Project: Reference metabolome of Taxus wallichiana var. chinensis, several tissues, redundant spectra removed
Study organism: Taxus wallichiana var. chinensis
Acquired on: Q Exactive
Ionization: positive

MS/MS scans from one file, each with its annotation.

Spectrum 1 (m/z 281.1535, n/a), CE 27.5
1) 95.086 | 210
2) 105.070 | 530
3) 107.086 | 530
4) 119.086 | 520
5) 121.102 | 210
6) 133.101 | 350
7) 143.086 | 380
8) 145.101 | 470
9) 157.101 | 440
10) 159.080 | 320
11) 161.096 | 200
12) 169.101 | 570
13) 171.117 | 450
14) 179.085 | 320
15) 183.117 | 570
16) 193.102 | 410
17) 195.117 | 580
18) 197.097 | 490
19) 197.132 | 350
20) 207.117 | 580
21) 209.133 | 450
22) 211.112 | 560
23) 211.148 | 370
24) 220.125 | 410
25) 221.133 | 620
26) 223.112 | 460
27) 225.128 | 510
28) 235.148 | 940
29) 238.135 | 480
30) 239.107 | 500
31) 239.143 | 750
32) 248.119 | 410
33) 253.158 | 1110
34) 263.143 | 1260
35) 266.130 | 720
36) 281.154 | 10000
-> Ion formula C19H21O2+; adduct and structure open.
Assigned peaks: 281.154 precursor; 266.130 C18H18O2+•; 263.143 C19H19O+ (loss of H2O); 253.158 C18H21O+ (loss of CO); 248.119 C18H16O+•; 239.143 C17H19O+ (loss of C2H2O); 239.107 C16H15O2+ (loss of C3H6); 238.135 C17H18O+•; 235.148 C18H19+ (loss of CH2O2); 225.128 C16H17O+ (loss of C3H4O); 223.112 C16H15O+ (loss of C3H6O); 221.133 C17H17+ (loss of C2H4O2); 220.125 C17H16+•; 211.148 C16H19+ (loss of C3H2O2); 211.112 C15H15O+ (loss of C4H6O); 209.133 C16H17+ (loss of C3H4O2); 207.117 C16H15+ (loss of C3H6O2); 197.132 C15H17+ (loss of C4H4O2); 197.097 C14H13O+ (loss of C5H8O); 195.117 C15H15+ (loss of C4H6O2); 193.102 C15H13+ (loss of C4H8O2); 183.117 C14H15+ (loss of C5H6O2); 179.085 C14H11+ (loss of C5H10O2); 171.117 C13H15+ (loss of C6H6O2); 169.101 C13H13+ (loss of C6H8O2); 161.096 C11H13O+ (loss of C8H8O); 159.080 C11H11O+ (loss of C8H10O); 157.101 C12H13+ (loss of C7H8O2); 145.101 C11H13+ (loss of C8H8O2); 143.086 C11H11+ (loss of C8H10O2); 133.101 C10H13+ (loss of C9H8O2); 121.102 C9H13+ (loss of C10H8O2); 119.086 C9H11+ (loss of C10H10O2); 107.086 C8H11+ (loss of C11H10O2); 105.070 C8H9+ (loss of C11H12O2); 95.086 C7H11+ (loss of C12H10O2)

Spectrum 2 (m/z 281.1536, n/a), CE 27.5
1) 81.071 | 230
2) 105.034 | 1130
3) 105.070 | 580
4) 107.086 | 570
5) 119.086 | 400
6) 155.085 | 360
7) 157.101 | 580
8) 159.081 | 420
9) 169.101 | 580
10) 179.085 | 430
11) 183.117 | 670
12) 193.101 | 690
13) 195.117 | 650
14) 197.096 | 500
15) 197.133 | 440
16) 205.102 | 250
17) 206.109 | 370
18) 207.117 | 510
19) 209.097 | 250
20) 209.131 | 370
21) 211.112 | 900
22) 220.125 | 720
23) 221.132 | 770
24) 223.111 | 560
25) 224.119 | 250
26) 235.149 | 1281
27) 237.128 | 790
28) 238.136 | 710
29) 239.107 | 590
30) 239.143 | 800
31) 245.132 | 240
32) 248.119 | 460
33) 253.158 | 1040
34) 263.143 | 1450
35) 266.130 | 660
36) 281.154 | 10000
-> Ion formula C19H21O2+; adduct and structure open.
Assigned peaks: 281.154 precursor; 266.130 C18H18O2+•; 263.143 C19H19O+ (loss of H2O); 248.119 C18H16O+•; 245.132 C19H17+ (loss of 2 H2O); 239.143 C17H19O+ (loss of C2H2O); 239.107 C16H15O2+ (loss of C3H6); 238.136 C17H18O+•; 237.128 C17H17O+ (loss of C2H4O); 235.149 C18H19+ (loss of CH2O2); 224.119 C16H16O+•; 223.111 C16H15O+ (loss of C3H6O); 221.132 C17H17+ (loss of C2H4O2); 220.125 C17H16+•; 211.112 C15H15O+ (loss of C4H6O); 209.097 C15H13O+ (loss of C4H8O); 207.117 C16H15+ (loss of C3H6O2); 206.109 C16H14+•; 205.102 C16H13+ (loss of C3H8O2); 197.133 C15H17+ (loss of C4H4O2); 197.096 C14H13O+ (loss of C5H8O); 195.117 C15H15+ (loss of C4H6O2); 193.101 C15H13+ (loss of C4H8O2); 183.117 C14H15+ (loss of C5H6O2); 179.085 C14H11+ (loss of C5H10O2); 169.101 C13H13+ (loss of C6H8O2); 159.081 C11H11O+ (loss of C8H10O); 157.101 C12H13+ (loss of C7H8O2); 119.086 C9H11+ (loss of C10H10O2); 107.086 C8H11+ (loss of C11H10O2); 105.070 C8H9+ (loss of C11H12O2); 105.034 C7H5O+ (loss of C12H16O); 81.071 C6H9+

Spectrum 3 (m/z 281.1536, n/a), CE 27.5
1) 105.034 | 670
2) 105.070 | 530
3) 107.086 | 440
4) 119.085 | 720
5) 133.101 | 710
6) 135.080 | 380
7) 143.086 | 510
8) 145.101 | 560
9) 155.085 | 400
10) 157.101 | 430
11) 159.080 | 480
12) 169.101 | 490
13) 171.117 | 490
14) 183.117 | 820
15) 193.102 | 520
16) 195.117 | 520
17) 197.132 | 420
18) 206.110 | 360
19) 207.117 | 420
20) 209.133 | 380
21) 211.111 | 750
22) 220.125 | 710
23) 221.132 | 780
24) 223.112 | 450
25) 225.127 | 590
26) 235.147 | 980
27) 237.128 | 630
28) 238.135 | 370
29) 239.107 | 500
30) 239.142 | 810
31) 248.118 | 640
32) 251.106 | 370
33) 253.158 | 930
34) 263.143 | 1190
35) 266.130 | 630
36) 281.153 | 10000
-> Ion formula C19H21O2+; adduct and structure open.
Assigned peaks: 281.153 precursor; 266.130 C18H18O2+•; 263.143 C19H19O+ (loss of H2O); 253.158 C18H21O+ (loss of CO); 251.106 C17H15O2+ (loss of C2H6); 239.142 C17H19O+ (loss of C2H2O); 239.107 C16H15O2+ (loss of C3H6); 238.135 C17H18O+•; 237.128 C17H17O+ (loss of C2H4O); 235.147 C18H19+ (loss of CH2O2); 225.127 C16H17O+ (loss of C3H4O); 223.112 C16H15O+ (loss of C3H6O); 220.125 C17H16+•; 211.111 C15H15O+ (loss of C4H6O); 209.133 C16H17+ (loss of C3H4O2); 207.117 C16H15+ (loss of C3H6O2); 206.110 C16H14+•; 197.132 C15H17+ (loss of C4H4O2); 195.117 C15H15+ (loss of C4H6O2); 193.102 C15H13+ (loss of C4H8O2); 183.117 C14H15+ (loss of C5H6O2); 171.117 C13H15+ (loss of C6H6O2); 169.101 C13H13+ (loss of C6H8O2); 159.080 C11H11O+ (loss of C8H10O); 157.101 C12H13+ (loss of C7H8O2); 155.085 C12H11+ (loss of C7H10O2); 145.101 C11H13+ (loss of C8H8O2); 143.086 C11H11+ (loss of C8H10O2); 135.080 C9H11O+ (loss of C10H10O); 133.101 C10H13+ (loss of C9H8O2); 119.085 C9H11+ (loss of C10H10O2); 107.086 C8H11+ (loss of C11H10O2); 105.070 C8H9+ (loss of C11H12O2); 105.034 C7H5O+ (loss of C12H16O)

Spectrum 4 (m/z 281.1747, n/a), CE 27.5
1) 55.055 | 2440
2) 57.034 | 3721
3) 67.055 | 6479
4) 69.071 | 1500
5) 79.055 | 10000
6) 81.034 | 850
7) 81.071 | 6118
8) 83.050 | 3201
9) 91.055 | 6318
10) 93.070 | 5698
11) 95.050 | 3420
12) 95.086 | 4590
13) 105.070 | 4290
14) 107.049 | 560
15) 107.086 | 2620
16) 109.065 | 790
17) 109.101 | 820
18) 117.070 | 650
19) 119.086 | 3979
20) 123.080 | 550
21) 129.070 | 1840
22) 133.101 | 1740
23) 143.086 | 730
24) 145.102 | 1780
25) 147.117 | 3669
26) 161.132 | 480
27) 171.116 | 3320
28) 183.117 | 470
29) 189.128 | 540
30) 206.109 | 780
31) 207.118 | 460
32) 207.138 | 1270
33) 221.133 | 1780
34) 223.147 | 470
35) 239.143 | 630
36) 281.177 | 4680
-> Ion formula C16H25O4+; adduct and structure open.
Assigned peaks: 281.177 precursor; 207.138 C13H19O2+ (loss of C3H6O2); 189.128 C13H17O+ (loss of C3H8O3); 183.117 C14H15+ (loss of C2H10O4); 171.116 C13H15+ (loss of C3H10O4); 161.132 C12H17+ (loss of C4H8O4); 147.117 C11H15+ (loss of C5H10O4); 145.102 C11H13+ (loss of C5H12O4); 143.086 C11H11+ (loss of C5H14O4); 133.101 C10H13+ (loss of C6H12O4); 129.070 C10H9+ (loss of C6H16O4); 123.080 C8H11O+ (loss of C8H14O3); 119.086 C9H11+ (loss of C7H14O4); 117.070 C9H9+ (loss of C7H16O4); 109.101 C8H13+ (loss of C8H12O4); 109.065 C7H9O+ (loss of C9H16O3); 107.086 C8H11+ (loss of C8H14O4); 107.049 C7H7O+ (loss of C9H18O3); 105.070 C8H9+ (loss of C8H16O4); 95.086 C7H11+ (loss of C9H14O4); 95.050 C6H7O+ (loss of C10H18O3); 93.070 C7H9+ (loss of C9H16O4); 91.055 C7H7+ (loss of C9H18O4); 83.050 C5H7O+ (loss of C11H18O3); 81.071 C6H9+; 81.034 C5H5O+; 79.055 C6H7+; 69.071 C5H9+; 67.055 C5H7+; 57.034 C3H5O+

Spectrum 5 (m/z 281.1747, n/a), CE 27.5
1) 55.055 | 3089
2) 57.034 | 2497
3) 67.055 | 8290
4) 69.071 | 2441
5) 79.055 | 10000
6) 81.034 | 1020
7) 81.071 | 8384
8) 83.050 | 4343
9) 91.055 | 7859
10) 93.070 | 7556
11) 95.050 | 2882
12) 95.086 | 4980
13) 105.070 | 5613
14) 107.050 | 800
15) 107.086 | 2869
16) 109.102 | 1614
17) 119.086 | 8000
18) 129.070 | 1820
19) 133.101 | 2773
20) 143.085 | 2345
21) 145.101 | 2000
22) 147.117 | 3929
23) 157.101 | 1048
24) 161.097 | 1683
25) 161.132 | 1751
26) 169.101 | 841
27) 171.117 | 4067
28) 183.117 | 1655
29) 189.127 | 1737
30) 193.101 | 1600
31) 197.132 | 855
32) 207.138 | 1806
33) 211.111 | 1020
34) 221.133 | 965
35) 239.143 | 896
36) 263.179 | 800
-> Ion formula C16H25O4+; adduct and structure open.
Assigned peaks: 211.111 C15H15O+ (loss of CH10O3); 207.138 C13H19O2+ (loss of C3H6O2); 197.132 C15H17+ (loss of CH8O4); 193.101 C15H13+ (loss of CH12O4); 189.127 C13H17O+ (loss of C3H8O3); 183.117 C14H15+ (loss of C2H10O4); 171.117 C13H15+ (loss of C3H10O4); 169.101 C13H13+ (loss of C3H12O4); 161.132 C12H17+ (loss of C4H8O4); 161.097 C11H13O+ (loss of C5H12O3); 147.117 C11H15+ (loss of C5H10O4); 145.101 C11H13+ (loss of C5H12O4); 143.085 C11H11+ (loss of C5H14O4); 133.101 C10H13+ (loss of C6H12O4); 129.070 C10H9+ (loss of C6H16O4); 119.086 C9H11+ (loss of C7H14O4); 109.102 C8H13+ (loss of C8H12O4); 107.086 C8H11+ (loss of C8H14O4); 107.050 C7H7O+ (loss of C9H18O3); 105.070 C8H9+ (loss of C8H16O4); 95.086 C7H11+ (loss of C9H14O4); 95.050 C6H7O+ (loss of C10H18O3); 93.070 C7H9+ (loss of C9H16O4); 91.055 C7H7+ (loss of C9H18O4); 83.050 C5H7O+ (loss of C11H18O3); 81.071 C6H9+; 81.034 C5H5O+; 79.055 C6H7+; 69.071 C5H9+; 67.055 C5H7+; 57.034 C3H5O+

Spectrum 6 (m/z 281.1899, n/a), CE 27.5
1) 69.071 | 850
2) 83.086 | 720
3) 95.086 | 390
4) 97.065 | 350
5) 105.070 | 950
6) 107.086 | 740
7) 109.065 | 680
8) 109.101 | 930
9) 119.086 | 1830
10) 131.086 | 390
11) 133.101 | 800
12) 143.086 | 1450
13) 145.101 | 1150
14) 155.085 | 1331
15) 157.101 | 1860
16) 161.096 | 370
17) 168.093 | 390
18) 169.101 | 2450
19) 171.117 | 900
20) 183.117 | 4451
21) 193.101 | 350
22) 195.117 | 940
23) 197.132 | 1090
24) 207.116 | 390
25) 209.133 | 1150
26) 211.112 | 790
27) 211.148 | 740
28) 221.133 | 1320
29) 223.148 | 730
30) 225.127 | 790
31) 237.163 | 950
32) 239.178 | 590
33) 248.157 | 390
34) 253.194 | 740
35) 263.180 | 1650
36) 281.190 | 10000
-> Ion formula C20H25O+; adduct and structure open.
Assigned peaks: 281.190 precursor; 263.180 C20H23+ (loss of H2O); 237.163 C18H21+ (loss of C2H4O); 225.127 C16H17O+ (loss of C4H8); 223.148 C17H19+ (loss of C3H6O); 221.133 C17H17+ (loss of C3H8O); 211.148 C16H19+ (loss of C4H6O); 211.112 C15H15O+ (loss of C5H10); 209.133 C16H17+ (loss of C4H8O); 207.116 C16H15+ (loss of C4H10O); 197.132 C15H17+ (loss of C5H8O); 195.117 C15H15+ (loss of C5H10O); 193.101 C15H13+ (loss of C5H12O); 183.117 C14H15+ (loss of C6H10O); 171.117 C13H15+ (loss of C7H10O); 169.101 C13H13+ (loss of C7H12O); 161.096 C11H13O+ (loss of C9H12); 157.101 C12H13+ (loss of C8H12O); 155.085 C12H11+ (loss of C8H14O); 145.101 C11H13+ (loss of C9H12O); 143.086 C11H11+ (loss of C9H14O); 133.101 C10H13+ (loss of C10H12O); 131.086 C10H11+ (loss of C10H14O); 119.086 C9H11+ (loss of C11H14O); 109.101 C8H13+ (loss of C12H12O); 109.065 C7H9O+ (loss of C13H16); 107.086 C8H11+ (loss of C12H14O); 105.070 C8H9+ (loss of C12H16O); 97.065 C6H9O+ (loss of C14H16); 95.086 C7H11+ (loss of C13H14O); 83.086 C6H11+ (loss of C14H14O); 69.071 C5H9+

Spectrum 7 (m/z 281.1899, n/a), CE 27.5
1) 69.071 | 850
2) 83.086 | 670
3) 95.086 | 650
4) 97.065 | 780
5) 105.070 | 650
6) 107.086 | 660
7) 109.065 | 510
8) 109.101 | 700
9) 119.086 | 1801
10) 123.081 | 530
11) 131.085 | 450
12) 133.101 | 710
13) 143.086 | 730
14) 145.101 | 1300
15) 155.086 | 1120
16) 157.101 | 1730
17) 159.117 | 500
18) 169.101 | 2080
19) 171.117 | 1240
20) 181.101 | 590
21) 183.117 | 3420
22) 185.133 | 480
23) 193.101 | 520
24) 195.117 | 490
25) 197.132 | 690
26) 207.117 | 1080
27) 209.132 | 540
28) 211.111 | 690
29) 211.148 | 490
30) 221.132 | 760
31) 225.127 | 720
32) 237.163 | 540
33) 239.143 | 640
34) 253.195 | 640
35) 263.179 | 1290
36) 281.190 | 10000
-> Ion formula C20H25O+; adduct and structure open.
Assigned peaks: 281.190 precursor; 263.179 C20H23+ (loss of H2O); 253.195 C19H25+ (loss of CO); 239.143 C17H19O+ (loss of C3H6); 237.163 C18H21+ (loss of C2H4O); 225.127 C16H17O+ (loss of C4H8); 221.132 C17H17+ (loss of C3H8O); 211.148 C16H19+ (loss of C4H6O); 211.111 C15H15O+ (loss of C5H10); 209.132 C16H17+ (loss of C4H8O); 207.117 C16H15+ (loss of C4H10O); 197.132 C15H17+ (loss of C5H8O); 195.117 C15H15+ (loss of C5H10O); 193.101 C15H13+ (loss of C5H12O); 185.133 C14H17+ (loss of C6H8O); 183.117 C14H15+ (loss of C6H10O); 181.101 C14H13+ (loss of C6H12O); 171.117 C13H15+ (loss of C7H10O); 169.101 C13H13+ (loss of C7H12O); 159.117 C12H15+ (loss of C8H10O); 157.101 C12H13+ (loss of C8H12O); 155.086 C12H11+ (loss of C8H14O); 145.101 C11H13+ (loss of C9H12O); 143.086 C11H11+ (loss of C9H14O); 133.101 C10H13+ (loss of C10H12O); 131.085 C10H11+ (loss of C10H14O); 123.081 C8H11O+ (loss of C12H14); 119.086 C9H11+ (loss of C11H14O); 109.101 C8H13+ (loss of C12H12O); 109.065 C7H9O+ (loss of C13H16); 107.086 C8H11+ (loss of C12H14O); 105.070 C8H9+ (loss of C12H16O); 97.065 C6H9O+ (loss of C14H16); 95.086 C7H11+ (loss of C13H14O); 83.086 C6H11+ (loss of C14H14O); 69.071 C5H9+

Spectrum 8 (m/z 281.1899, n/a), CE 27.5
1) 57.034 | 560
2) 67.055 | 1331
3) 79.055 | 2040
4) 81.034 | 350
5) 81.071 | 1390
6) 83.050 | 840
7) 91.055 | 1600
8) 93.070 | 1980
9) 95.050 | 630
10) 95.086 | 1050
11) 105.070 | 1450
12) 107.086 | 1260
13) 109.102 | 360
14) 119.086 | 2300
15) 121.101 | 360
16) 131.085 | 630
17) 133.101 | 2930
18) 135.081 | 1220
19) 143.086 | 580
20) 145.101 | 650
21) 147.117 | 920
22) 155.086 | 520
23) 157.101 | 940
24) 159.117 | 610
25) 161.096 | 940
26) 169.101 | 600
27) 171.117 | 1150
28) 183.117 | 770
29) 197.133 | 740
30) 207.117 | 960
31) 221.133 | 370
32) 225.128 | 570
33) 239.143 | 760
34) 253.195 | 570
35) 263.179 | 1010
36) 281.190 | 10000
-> Ion formula C20H25O+; adduct and structure open.
Assigned peaks: 281.190 precursor; 263.179 C20H23+ (loss of H2O); 253.195 C19H25+ (loss of CO); 239.143 C17H19O+ (loss of C3H6); 225.128 C16H17O+ (loss of C4H8); 221.133 C17H17+ (loss of C3H8O); 207.117 C16H15+ (loss of C4H10O); 197.133 C15H17+ (loss of C5H8O); 183.117 C14H15+ (loss of C6H10O); 171.117 C13H15+ (loss of C7H10O); 169.101 C13H13+ (loss of C7H12O); 161.096 C11H13O+ (loss of C9H12); 159.117 C12H15+ (loss of C8H10O); 157.101 C12H13+ (loss of C8H12O); 155.086 C12H11+ (loss of C8H14O); 147.117 C11H15+ (loss of C9H10O); 145.101 C11H13+ (loss of C9H12O); 143.086 C11H11+ (loss of C9H14O); 135.081 C9H11O+ (loss of C11H14); 133.101 C10H13+ (loss of C10H12O); 131.085 C10H11+ (loss of C10H14O); 121.101 C9H13+ (loss of C11H12O); 119.086 C9H11+ (loss of C11H14O); 109.102 C8H13+ (loss of C12H12O); 107.086 C8H11+ (loss of C12H14O); 105.070 C8H9+ (loss of C12H16O); 95.086 C7H11+ (loss of C13H14O); 95.050 C6H7O+ (loss of C14H18); 93.070 C7H9+ (loss of C13H16O); 91.055 C7H7+ (loss of C13H18O); 83.050 C5H7O+ (loss of C15H18); 81.071 C6H9+; 81.034 C5H5O+; 79.055 C6H7+; 67.055 C5H7+; 57.034 C3H5O+

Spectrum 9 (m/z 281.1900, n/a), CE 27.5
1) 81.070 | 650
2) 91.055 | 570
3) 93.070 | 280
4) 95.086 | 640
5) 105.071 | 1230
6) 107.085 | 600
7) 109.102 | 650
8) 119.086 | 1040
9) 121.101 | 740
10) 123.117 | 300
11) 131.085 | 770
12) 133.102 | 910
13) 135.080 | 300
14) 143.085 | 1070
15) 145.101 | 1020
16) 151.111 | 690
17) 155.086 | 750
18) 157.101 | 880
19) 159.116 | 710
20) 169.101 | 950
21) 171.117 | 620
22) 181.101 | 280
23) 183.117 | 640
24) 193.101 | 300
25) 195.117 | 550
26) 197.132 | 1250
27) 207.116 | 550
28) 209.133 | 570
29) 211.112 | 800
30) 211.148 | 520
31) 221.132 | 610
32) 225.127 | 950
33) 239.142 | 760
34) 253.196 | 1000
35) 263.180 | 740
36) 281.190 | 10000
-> Ion formula C20H25O+; adduct and structure open.
Assigned peaks: 281.190 precursor; 263.180 C20H23+ (loss of H2O); 253.196 C19H25+ (loss of CO); 239.142 C17H19O+ (loss of C3H6); 225.127 C16H17O+ (loss of C4H8); 221.132 C17H17+ (loss of C3H8O); 211.148 C16H19+ (loss of C4H6O); 211.112 C15H15O+ (loss of C5H10); 209.133 C16H17+ (loss of C4H8O); 207.116 C16H15+ (loss of C4H10O); 197.132 C15H17+ (loss of C5H8O); 195.117 C15H15+ (loss of C5H10O); 193.101 C15H13+ (loss of C5H12O); 183.117 C14H15+ (loss of C6H10O); 181.101 C14H13+ (loss of C6H12O); 171.117 C13H15+ (loss of C7H10O); 169.101 C13H13+ (loss of C7H12O); 159.116 C12H15+ (loss of C8H10O); 157.101 C12H13+ (loss of C8H12O); 155.086 C12H11+ (loss of C8H14O); 151.111 C10H15O+ (loss of C10H10); 145.101 C11H13+ (loss of C9H12O); 143.085 C11H11+ (loss of C9H14O); 135.080 C9H11O+ (loss of C11H14); 133.102 C10H13+ (loss of C10H12O); 131.085 C10H11+ (loss of C10H14O); 123.117 C9H15+ (loss of C11H10O); 121.101 C9H13+ (loss of C11H12O); 119.086 C9H11+ (loss of C11H14O); 109.102 C8H13+ (loss of C12H12O); 107.085 C8H11+ (loss of C12H14O); 105.071 C8H9+ (loss of C12H16O); 95.086 C7H11+ (loss of C13H14O); 93.070 C7H9+ (loss of C13H16O); 91.055 C7H7+ (loss of C13H18O); 81.070 C6H9+

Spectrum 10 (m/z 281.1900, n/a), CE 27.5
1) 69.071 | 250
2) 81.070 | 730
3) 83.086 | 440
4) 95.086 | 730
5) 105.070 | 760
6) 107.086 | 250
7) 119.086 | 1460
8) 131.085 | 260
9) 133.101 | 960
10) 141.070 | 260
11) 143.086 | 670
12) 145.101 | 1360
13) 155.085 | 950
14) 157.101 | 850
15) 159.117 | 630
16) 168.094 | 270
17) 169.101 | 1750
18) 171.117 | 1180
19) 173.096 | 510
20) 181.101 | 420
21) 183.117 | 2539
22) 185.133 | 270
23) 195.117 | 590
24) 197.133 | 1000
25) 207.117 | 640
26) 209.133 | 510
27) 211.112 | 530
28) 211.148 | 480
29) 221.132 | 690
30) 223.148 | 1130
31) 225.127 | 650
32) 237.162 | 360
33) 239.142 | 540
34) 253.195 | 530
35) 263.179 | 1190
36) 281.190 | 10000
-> Ion formula C20H25O+; adduct and structure open.
Assigned peaks: 281.190 precursor; 263.179 C20H23+ (loss of H2O); 253.195 C19H25+ (loss of CO); 239.142 C17H19O+ (loss of C3H6); 225.127 C16H17O+ (loss of C4H8); 223.148 C17H19+ (loss of C3H6O); 221.132 C17H17+ (loss of C3H8O); 211.148 C16H19+ (loss of C4H6O); 211.112 C15H15O+ (loss of C5H10); 209.133 C16H17+ (loss of C4H8O); 207.117 C16H15+ (loss of C4H10O); 197.133 C15H17+ (loss of C5H8O); 195.117 C15H15+ (loss of C5H10O); 185.133 C14H17+ (loss of C6H8O); 183.117 C14H15+ (loss of C6H10O); 181.101 C14H13+ (loss of C6H12O); 173.096 C12H13O+ (loss of C8H12); 171.117 C13H15+ (loss of C7H10O); 169.101 C13H13+ (loss of C7H12O); 168.094 C13H12+•; 159.117 C12H15+ (loss of C8H10O); 157.101 C12H13+ (loss of C8H12O); 155.085 C12H11+ (loss of C8H14O); 145.101 C11H13+ (loss of C9H12O); 143.086 C11H11+ (loss of C9H14O); 141.070 C11H9+ (loss of C9H16O); 133.101 C10H13+ (loss of C10H12O); 131.085 C10H11+ (loss of C10H14O); 119.086 C9H11+ (loss of C11H14O); 107.086 C8H11+ (loss of C12H14O); 105.070 C8H9+ (loss of C12H16O); 95.086 C7H11+ (loss of C13H14O); 83.086 C6H11+ (loss of C14H14O); 81.070 C6H9+; 69.071 C5H9+

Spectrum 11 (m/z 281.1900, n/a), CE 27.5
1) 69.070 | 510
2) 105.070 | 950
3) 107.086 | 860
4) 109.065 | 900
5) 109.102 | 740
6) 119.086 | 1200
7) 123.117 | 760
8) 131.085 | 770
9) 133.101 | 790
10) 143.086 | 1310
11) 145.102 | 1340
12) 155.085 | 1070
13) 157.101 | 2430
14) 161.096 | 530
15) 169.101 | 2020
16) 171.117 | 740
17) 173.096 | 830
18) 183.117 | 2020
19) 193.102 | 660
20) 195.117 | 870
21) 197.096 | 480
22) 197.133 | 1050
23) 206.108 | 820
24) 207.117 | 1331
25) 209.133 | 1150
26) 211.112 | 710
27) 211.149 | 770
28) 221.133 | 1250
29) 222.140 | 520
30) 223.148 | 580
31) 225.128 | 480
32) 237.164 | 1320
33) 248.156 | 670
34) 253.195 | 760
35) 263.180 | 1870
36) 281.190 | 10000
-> Ion formula C20H25O+; adduct and structure open.
Assigned peaks: 281.190 precursor; 263.180 C20H23+ (loss of H2O); 253.195 C19H25+ (loss of CO); 248.156 C19H20+•; 237.164 C18H21+ (loss of C2H4O); 225.128 C16H17O+ (loss of C4H8); 223.148 C17H19+ (loss of C3H6O); 222.140 C17H18+•; 221.133 C17H17+ (loss of C3H8O); 211.149 C16H19+ (loss of C4H6O); 211.112 C15H15O+ (loss of C5H10); 209.133 C16H17+ (loss of C4H8O); 207.117 C16H15+ (loss of C4H10O); 206.108 C16H14+•; 197.133 C15H17+ (loss of C5H8O); 197.096 C14H13O+ (loss of C6H12); 195.117 C15H15+ (loss of C5H10O); 193.102 C15H13+ (loss of C5H12O); 183.117 C14H15+ (loss of C6H10O); 173.096 C12H13O+ (loss of C8H12); 171.117 C13H15+ (loss of C7H10O); 169.101 C13H13+ (loss of C7H12O); 161.096 C11H13O+ (loss of C9H12); 157.101 C12H13+ (loss of C8H12O); 155.085 C12H11+ (loss of C8H14O); 145.102 C11H13+ (loss of C9H12O); 143.086 C11H11+ (loss of C9H14O); 133.101 C10H13+ (loss of C10H12O); 131.085 C10H11+ (loss of C10H14O); 123.117 C9H15+ (loss of C11H10O); 119.086 C9H11+ (loss of C11H14O); 109.102 C8H13+ (loss of C12H12O); 109.065 C7H9O+ (loss of C13H16); 107.086 C8H11+ (loss of C12H14O); 105.070 C8H9+ (loss of C12H16O); 69.070 C5H9+

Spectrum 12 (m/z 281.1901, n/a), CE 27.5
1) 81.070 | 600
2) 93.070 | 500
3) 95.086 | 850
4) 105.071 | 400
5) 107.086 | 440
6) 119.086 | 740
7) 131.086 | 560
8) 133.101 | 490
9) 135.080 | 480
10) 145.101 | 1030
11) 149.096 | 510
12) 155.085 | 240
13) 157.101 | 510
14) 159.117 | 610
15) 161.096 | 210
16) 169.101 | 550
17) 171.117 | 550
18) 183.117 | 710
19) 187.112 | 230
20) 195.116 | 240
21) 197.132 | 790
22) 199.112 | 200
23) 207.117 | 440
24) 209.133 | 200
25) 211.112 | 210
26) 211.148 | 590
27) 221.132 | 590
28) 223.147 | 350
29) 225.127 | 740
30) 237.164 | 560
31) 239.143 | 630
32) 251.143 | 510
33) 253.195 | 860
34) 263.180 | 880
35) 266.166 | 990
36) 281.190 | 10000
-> Ion formula C20H25O+; adduct and structure open.
Assigned peaks: 281.190 precursor; 266.166 C19H22O+•; 263.180 C20H23+ (loss of H2O); 253.195 C19H25+ (loss of CO); 251.143 C18H19O+ (loss of C2H6); 239.143 C17H19O+ (loss of C3H6); 237.164 C18H21+ (loss of C2H4O); 225.127 C16H17O+ (loss of C4H8); 221.132 C17H17+ (loss of C3H8O); 211.148 C16H19+ (loss of C4H6O); 211.112 C15H15O+ (loss of C5H10); 209.133 C16H17+ (loss of C4H8O); 207.117 C16H15+ (loss of C4H10O); 199.112 C14H15O+ (loss of C6H10); 197.132 C15H17+ (loss of C5H8O); 195.116 C15H15+ (loss of C5H10O); 187.112 C13H15O+ (loss of C7H10); 183.117 C14H15+ (loss of C6H10O); 171.117 C13H15+ (loss of C7H10O); 169.101 C13H13+ (loss of C7H12O); 161.096 C11H13O+ (loss of C9H12); 159.117 C12H15+ (loss of C8H10O); 157.101 C12H13+ (loss of C8H12O); 155.085 C12H11+ (loss of C8H14O); 149.096 C10H13O+ (loss of C10H12); 145.101 C11H13+ (loss of C9H12O); 135.080 C9H11O+ (loss of C11H14); 133.101 C10H13+ (loss of C10H12O); 131.086 C10H11+ (loss of C10H14O); 119.086 C9H11+ (loss of C11H14O); 107.086 C8H11+ (loss of C12H14O); 105.071 C8H9+ (loss of C12H16O); 95.086 C7H11+ (loss of C13H14O); 93.070 C7H9+ (loss of C13H16O); 81.070 C6H9+

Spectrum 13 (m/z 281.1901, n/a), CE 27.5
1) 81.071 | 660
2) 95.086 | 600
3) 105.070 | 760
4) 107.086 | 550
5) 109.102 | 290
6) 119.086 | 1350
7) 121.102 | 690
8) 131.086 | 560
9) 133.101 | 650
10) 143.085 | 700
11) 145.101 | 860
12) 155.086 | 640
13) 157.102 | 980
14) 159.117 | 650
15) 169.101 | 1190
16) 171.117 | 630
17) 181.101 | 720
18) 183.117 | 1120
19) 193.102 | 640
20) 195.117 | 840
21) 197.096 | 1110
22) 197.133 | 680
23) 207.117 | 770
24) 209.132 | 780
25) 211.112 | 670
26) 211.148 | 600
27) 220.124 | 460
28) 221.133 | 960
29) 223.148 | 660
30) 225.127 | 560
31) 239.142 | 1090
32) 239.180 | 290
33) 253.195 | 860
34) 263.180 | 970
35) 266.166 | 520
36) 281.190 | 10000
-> Ion formula C20H25O+; adduct and structure open.
Assigned peaks: 281.190 precursor; 266.166 C19H22O+•; 263.180 C20H23+ (loss of H2O); 253.195 C19H25+ (loss of CO); 239.180 C18H23+ (loss of C2H2O); 225.127 C16H17O+ (loss of C4H8); 223.148 C17H19+ (loss of C3H6O); 221.133 C17H17+ (loss of C3H8O); 211.148 C16H19+ (loss of C4H6O); 211.112 C15H15O+ (loss of C5H10); 209.132 C16H17+ (loss of C4H8O); 207.117 C16H15+ (loss of C4H10O); 197.133 C15H17+ (loss of C5H8O); 197.096 C14H13O+ (loss of C6H12); 195.117 C15H15+ (loss of C5H10O); 193.102 C15H13+ (loss of C5H12O); 183.117 C14H15+ (loss of C6H10O); 181.101 C14H13+ (loss of C6H12O); 171.117 C13H15+ (loss of C7H10O); 169.101 C13H13+ (loss of C7H12O); 159.117 C12H15+ (loss of C8H10O); 157.102 C12H13+ (loss of C8H12O); 155.086 C12H11+ (loss of C8H14O); 145.101 C11H13+ (loss of C9H12O); 143.085 C11H11+ (loss of C9H14O); 133.101 C10H13+ (loss of C10H12O); 131.086 C10H11+ (loss of C10H14O); 121.102 C9H13+ (loss of C11H12O); 119.086 C9H11+ (loss of C11H14O); 109.102 C8H13+ (loss of C12H12O); 107.086 C8H11+ (loss of C12H14O); 105.070 C8H9+ (loss of C12H16O); 95.086 C7H11+ (loss of C13H14O); 81.071 C6H9+

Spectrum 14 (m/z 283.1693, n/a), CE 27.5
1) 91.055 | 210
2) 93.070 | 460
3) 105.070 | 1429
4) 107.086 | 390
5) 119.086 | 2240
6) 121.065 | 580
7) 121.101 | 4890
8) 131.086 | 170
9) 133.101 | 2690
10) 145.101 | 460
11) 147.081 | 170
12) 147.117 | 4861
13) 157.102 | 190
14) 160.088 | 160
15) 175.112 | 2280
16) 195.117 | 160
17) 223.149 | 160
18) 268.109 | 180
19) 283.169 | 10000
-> Ion formula C19H23O2+; adduct and structure open.
Assigned peaks: 283.169 precursor; 175.112 C12H15O+ (loss of C7H8O); 147.117 C11H15+ (loss of C8H8O2); 145.101 C11H13+ (loss of C8H10O2); 133.101 C10H13+ (loss of C9H10O2); 121.101 C9H13+ (loss of C10H10O2); 121.065 C8H9O+ (loss of C11H14O); 119.086 C9H11+ (loss of C10H12O2); 107.086 C8H11+ (loss of C11H12O2); 105.070 C8H9+ (loss of C11H14O2); 93.070 C7H9+ (loss of C12H14O2); 91.055 C7H7+ (loss of C12H16O2)

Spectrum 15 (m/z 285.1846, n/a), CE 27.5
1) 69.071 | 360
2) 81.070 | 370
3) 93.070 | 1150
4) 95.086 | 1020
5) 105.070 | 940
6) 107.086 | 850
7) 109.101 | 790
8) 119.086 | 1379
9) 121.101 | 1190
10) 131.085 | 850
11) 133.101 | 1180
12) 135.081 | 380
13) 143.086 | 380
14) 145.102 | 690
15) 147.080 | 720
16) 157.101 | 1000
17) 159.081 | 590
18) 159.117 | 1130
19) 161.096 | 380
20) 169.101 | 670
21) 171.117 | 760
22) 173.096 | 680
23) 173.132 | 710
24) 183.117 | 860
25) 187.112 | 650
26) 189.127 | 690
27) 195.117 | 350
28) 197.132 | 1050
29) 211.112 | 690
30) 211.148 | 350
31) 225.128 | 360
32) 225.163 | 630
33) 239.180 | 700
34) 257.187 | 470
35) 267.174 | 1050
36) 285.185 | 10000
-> Ion formula C19H25O2+; adduct and structure open.
Assigned peaks: 285.185 precursor; 267.174 C19H23O+ (loss of H2O); 239.180 C18H23+ (loss of CH2O2); 225.163 C17H21+ (loss of C2H4O2); 225.128 C16H17O+ (loss of C3H8O); 211.148 C16H19+ (loss of C3H6O2); 211.112 C15H15O+ (loss of C4H10O); 197.132 C15H17+ (loss of C4H8O2); 195.117 C15H15+ (loss of C4H10O2); 189.127 C13H17O+ (loss of C6H8O); 187.112 C13H15O+ (loss of C6H10O); 183.117 C14H15+ (loss of C5H10O2); 173.132 C13H17+ (loss of C6H8O2); 173.096 C12H13O+ (loss of C7H12O); 171.117 C13H15+ (loss of C6H10O2); 169.101 C13H13+ (loss of C6H12O2); 161.096 C11H13O+ (loss of C8H12O); 159.117 C12H15+ (loss of C7H10O2); 159.081 C11H11O+ (loss of C8H14O); 157.101 C12H13+ (loss of C7H12O2); 147.080 C10H11O+ (loss of C9H14O); 145.102 C11H13+ (loss of C8H12O2); 143.086 C11H11+ (loss of C8H14O2); 135.081 C9H11O+ (loss of C10H14O); 133.101 C10H13+ (loss of C9H12O2); 131.085 C10H11+ (loss of C9H14O2); 121.101 C9H13+ (loss of C10H12O2); 119.086 C9H11+ (loss of C10H14O2); 109.101 C8H13+ (loss of C11H12O2); 107.086 C8H11+ (loss of C11H14O2); 105.070 C8H9+ (loss of C11H16O2); 95.086 C7H11+ (loss of C12H14O2); 93.070 C7H9+ (loss of C12H16O2); 81.070 C6H9+; 69.071 C5H9+

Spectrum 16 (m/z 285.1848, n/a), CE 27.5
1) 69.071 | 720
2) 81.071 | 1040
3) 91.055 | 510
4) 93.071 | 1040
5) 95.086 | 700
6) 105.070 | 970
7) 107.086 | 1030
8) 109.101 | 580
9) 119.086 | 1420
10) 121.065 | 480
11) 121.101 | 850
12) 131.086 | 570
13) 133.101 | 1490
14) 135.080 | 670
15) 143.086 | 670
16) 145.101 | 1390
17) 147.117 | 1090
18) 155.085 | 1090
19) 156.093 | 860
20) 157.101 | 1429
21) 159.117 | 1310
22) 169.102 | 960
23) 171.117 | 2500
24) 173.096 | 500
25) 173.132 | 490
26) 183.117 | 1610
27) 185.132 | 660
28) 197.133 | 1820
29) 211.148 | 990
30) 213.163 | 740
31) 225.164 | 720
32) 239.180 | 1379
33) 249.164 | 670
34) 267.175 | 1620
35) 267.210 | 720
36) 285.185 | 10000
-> Ion formula C19H25O2+; adduct and structure open.
Assigned peaks: 285.185 precursor; 267.175 C19H23O+ (loss of H2O); 249.164 C19H21+ (loss of 2 H2O); 239.180 C18H23+ (loss of CH2O2); 225.164 C17H21+ (loss of C2H4O2); 213.163 C16H21+ (loss of C3H4O2); 211.148 C16H19+ (loss of C3H6O2); 197.133 C15H17+ (loss of C4H8O2); 185.132 C14H17+ (loss of C5H8O2); 183.117 C14H15+ (loss of C5H10O2); 173.132 C13H17+ (loss of C6H8O2); 173.096 C12H13O+ (loss of C7H12O); 171.117 C13H15+ (loss of C6H10O2); 169.102 C13H13+ (loss of C6H12O2); 159.117 C12H15+ (loss of C7H10O2); 157.101 C12H13+ (loss of C7H12O2); 156.093 C12H12+•; 155.085 C12H11+ (loss of C7H14O2); 147.117 C11H15+ (loss of C8H10O2); 145.101 C11H13+ (loss of C8H12O2); 143.086 C11H11+ (loss of C8H14O2); 135.080 C9H11O+ (loss of C10H14O); 133.101 C10H13+ (loss of C9H12O2); 131.086 C10H11+ (loss of C9H14O2); 121.101 C9H13+ (loss of C10H12O2); 121.065 C8H9O+ (loss of C11H16O); 119.086 C9H11+ (loss of C10H14O2); 109.101 C8H13+ (loss of C11H12O2); 107.086 C8H11+ (loss of C11H14O2); 105.070 C8H9+ (loss of C11H16O2); 95.086 C7H11+ (loss of C12H14O2); 93.071 C7H9+ (loss of C12H16O2); 91.055 C7H7+ (loss of C12H18O2); 81.071 C6H9+; 69.071 C5H9+

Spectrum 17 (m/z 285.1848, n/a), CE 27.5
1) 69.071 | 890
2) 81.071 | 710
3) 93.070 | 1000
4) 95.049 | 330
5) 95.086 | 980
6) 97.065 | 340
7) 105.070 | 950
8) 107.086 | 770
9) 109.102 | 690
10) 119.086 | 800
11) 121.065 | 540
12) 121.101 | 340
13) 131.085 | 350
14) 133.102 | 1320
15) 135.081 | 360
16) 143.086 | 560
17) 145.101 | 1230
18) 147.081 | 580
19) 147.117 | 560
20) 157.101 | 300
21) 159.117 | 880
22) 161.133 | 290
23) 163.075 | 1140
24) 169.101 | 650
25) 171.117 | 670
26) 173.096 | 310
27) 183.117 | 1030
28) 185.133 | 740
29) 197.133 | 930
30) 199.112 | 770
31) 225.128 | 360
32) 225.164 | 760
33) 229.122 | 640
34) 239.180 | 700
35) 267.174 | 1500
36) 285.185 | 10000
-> Ion formula C19H25O2+; adduct and structure open.
Assigned peaks: 285.185 precursor; 267.174 C19H23O+ (loss of H2O); 239.180 C18H23+ (loss of CH2O2); 229.122 C15H17O2+ (loss of C4H8); 225.164 C17H21+ (loss of C2H4O2); 225.128 C16H17O+ (loss of C3H8O); 199.112 C14H15O+ (loss of C5H10O); 197.133 C15H17+ (loss of C4H8O2); 185.133 C14H17+ (loss of C5H8O2); 183.117 C14H15+ (loss of C5H10O2); 173.096 C12H13O+ (loss of C7H12O); 171.117 C13H15+ (loss of C6H10O2); 169.101 C13H13+ (loss of C6H12O2); 163.075 C10H11O2+ (loss of C9H14); 161.133 C12H17+ (loss of C7H8O2); 159.117 C12H15+ (loss of C7H10O2); 157.101 C12H13+ (loss of C7H12O2); 147.117 C11H15+ (loss of C8H10O2); 147.081 C10H11O+ (loss of C9H14O); 145.101 C11H13+ (loss of C8H12O2); 143.086 C11H11+ (loss of C8H14O2); 135.081 C9H11O+ (loss of C10H14O); 133.102 C10H13+ (loss of C9H12O2); 131.085 C10H11+ (loss of C9H14O2); 121.101 C9H13+ (loss of C10H12O2); 121.065 C8H9O+ (loss of C11H16O); 119.086 C9H11+ (loss of C10H14O2); 109.102 C8H13+ (loss of C11H12O2); 107.086 C8H11+ (loss of C11H14O2); 105.070 C8H9+ (loss of C11H16O2); 97.065 C6H9O+ (loss of C13H16O); 95.086 C7H11+ (loss of C12H14O2); 95.049 C6H7O+ (loss of C13H18O); 93.070 C7H9+ (loss of C12H16O2); 81.071 C6H9+; 69.071 C5H9+

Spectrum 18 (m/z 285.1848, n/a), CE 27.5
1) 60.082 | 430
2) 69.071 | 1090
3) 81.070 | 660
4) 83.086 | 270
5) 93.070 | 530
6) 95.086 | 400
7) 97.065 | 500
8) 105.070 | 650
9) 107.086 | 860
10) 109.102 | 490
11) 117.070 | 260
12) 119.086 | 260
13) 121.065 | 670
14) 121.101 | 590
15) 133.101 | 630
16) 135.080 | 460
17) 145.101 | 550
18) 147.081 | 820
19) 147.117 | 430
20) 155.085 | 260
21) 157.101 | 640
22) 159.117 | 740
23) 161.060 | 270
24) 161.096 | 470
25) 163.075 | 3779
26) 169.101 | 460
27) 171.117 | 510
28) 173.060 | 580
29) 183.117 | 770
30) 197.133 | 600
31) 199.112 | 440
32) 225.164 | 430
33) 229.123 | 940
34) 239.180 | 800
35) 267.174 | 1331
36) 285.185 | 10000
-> Ion formula C19H25O2+; adduct and structure open.
Assigned peaks: 285.185 precursor; 267.174 C19H23O+ (loss of H2O); 239.180 C18H23+ (loss of CH2O2); 229.123 C15H17O2+ (loss of C4H8); 225.164 C17H21+ (loss of C2H4O2); 199.112 C14H15O+ (loss of C5H10O); 197.133 C15H17+ (loss of C4H8O2); 183.117 C14H15+ (loss of C5H10O2); 173.060 C11H9O2+ (loss of C8H16); 171.117 C13H15+ (loss of C6H10O2); 169.101 C13H13+ (loss of C6H12O2); 163.075 C10H11O2+ (loss of C9H14); 161.096 C11H13O+ (loss of C8H12O); 161.060 C10H9O2+ (loss of C9H16); 159.117 C12H15+ (loss of C7H10O2); 157.101 C12H13+ (loss of C7H12O2); 155.085 C12H11+ (loss of C7H14O2); 147.117 C11H15+ (loss of C8H10O2); 147.081 C10H11O+ (loss of C9H14O); 145.101 C11H13+ (loss of C8H12O2); 135.080 C9H11O+ (loss of C10H14O); 133.101 C10H13+ (loss of C9H12O2); 121.101 C9H13+ (loss of C10H12O2); 121.065 C8H9O+ (loss of C11H16O); 119.086 C9H11+ (loss of C10H14O2); 117.070 C9H9+ (loss of C10H16O2); 109.102 C8H13+ (loss of C11H12O2); 107.086 C8H11+ (loss of C11H14O2); 105.070 C8H9+ (loss of C11H16O2); 97.065 C6H9O+ (loss of C13H16O); 95.086 C7H11+ (loss of C12H14O2); 93.070 C7H9+ (loss of C12H16O2); 83.086 C6H11+; 81.070 C6H9+; 69.071 C5H9+
